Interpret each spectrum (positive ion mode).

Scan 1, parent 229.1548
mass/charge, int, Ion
70.0653, 24, C4H8N+
84.0806, 10, C5H10N+
96.0801, 5, C6H10N+
99.0916, 5, C5H11N2+
100.0756, 32, C5H10NO+
110.0718, 10, 
114.0549, 16, C5H8NO2+
114.0907, 12, C6H12NO+
123.0901, 5, 
124.0763, 10, C7H10NO+
142.0862, 100, C7H12NO2+
143.0887, 7, 
152.0704, 10, C8H10NO2+
229.1545, 83, precursor
ID: Ion formula C11H21N2O3+; adduct and structure open. Eluted at 21 s.
Candidates for C11H20N2O3 [M]+, with the chance of each: Tmap, CC(C(=O)N1CCCC1C(=O)[O-])[N+](C)(C)C 0.27 | other 0.73

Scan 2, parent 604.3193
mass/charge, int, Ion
86.0977, 12, 
120.0799, 11, 
132.1015, 16, C6H14NO2+
187.1441, 100, C9H19N2O2+
197.1300, 15, 
215.1398, 51, C10H19N2O3+
226.1188, 13, C10H16N3O3+
231.0968, 14, 
241.0833, 13, 
243.1378, 22, C16H19O2+
244.1318, 21, C13H16N4O+•
259.0934, 24, C10H15N2O6+
344.1796, 20, 
372.1752, 14, 
ID: Likely formula C26H45N5O11 ([M+H]+, ion C26H46N5O11+). Eluted at 183 s.

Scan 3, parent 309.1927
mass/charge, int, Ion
72.0819, 8, 
114.1039, 17, 
122.0607, 5, C7H8NO+
137.0599, 100, C8H9O2+
138.0633, 16, 
146.0598, 4, 
179.0702, 24, C10H11O3+
249.1583, 13, 
250.1434, 45, C14H20NO3+
251.1465, 4, 
267.1692, 5, 
292.1676, 11, 
293.1694, 5, 
309.1916, 16, precursor
ID: Likely formula C15H24N4O3 ([M+H]+, ion C15H25N4O3+). Eluted at 97 s.
Candidates for C15H24N4O3 [M+H]+, with the chance of each: COc1cc(CCC(=O)NCCCCNC(=N)N)ccc1O (in silico) 0.16 | COc1ccc(CCC(=O)NCCCCNC(=N)N)cc1O (in silico) 0.04 | other 0.80

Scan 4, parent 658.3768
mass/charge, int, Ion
86.0957, 2, 
105.0663, 5, C3H9N2O2+
181.0607, 5, C8H9N2O3+
188.1025, 2, 
199.0716, 5, C8H11N2O4+
199.1798, 2, 
216.0982, 100, C8H14N3O4+
217.1180, 28, C9H17N2O4+
218.1206, 3, 
301.1869, 2, 
329.1826, 58, C14H25N4O5+
330.1867, 11, 
414.2715, 3, 
442.2656, 14, 
ID: Likely formula C29H51N7O10 ([M+H]+, ion C29H52N7O10+). Likely class: Polypeptides. Eluted at 182 s.

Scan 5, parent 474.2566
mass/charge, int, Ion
86.0965, 25, C5H12N+
102.0552, 10, C4H8NO2+
141.1031, 24, C7H13N2O+
155.1187, 34, C8H15N2O+
159.1137, 8, C7H15N2O2+
173.0922, 7, C7H13N2O3+
183.1126, 43, C9H15N2O2+
184.1174, 8, 
200.1391, 100, C9H18N3O2+
201.1441, 17, 
211.1064, 10, 
215.1397, 10, C10H19N2O3+
228.1345, 16, C10H18N3O3+
229.1186, 39, C10H17N2O4+
ID: Likely formula C20H35N5O8 ([M+H]+, ion C20H36N5O8+). Eluted at 164 s.

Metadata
Species: Homo sapiens
Acquired on: maXis
Preparation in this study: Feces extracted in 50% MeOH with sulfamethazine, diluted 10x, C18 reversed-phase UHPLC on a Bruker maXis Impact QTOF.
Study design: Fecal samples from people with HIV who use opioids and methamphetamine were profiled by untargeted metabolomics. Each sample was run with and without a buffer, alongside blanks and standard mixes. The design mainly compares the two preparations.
This injection: treatment: with buffer; extract: 50% methanol; clinical group: HIV infection with opioid and methamphetamine addiction; material: feces; method: C18 RP-UHPLC, Bruker maXis Impact
Dataset: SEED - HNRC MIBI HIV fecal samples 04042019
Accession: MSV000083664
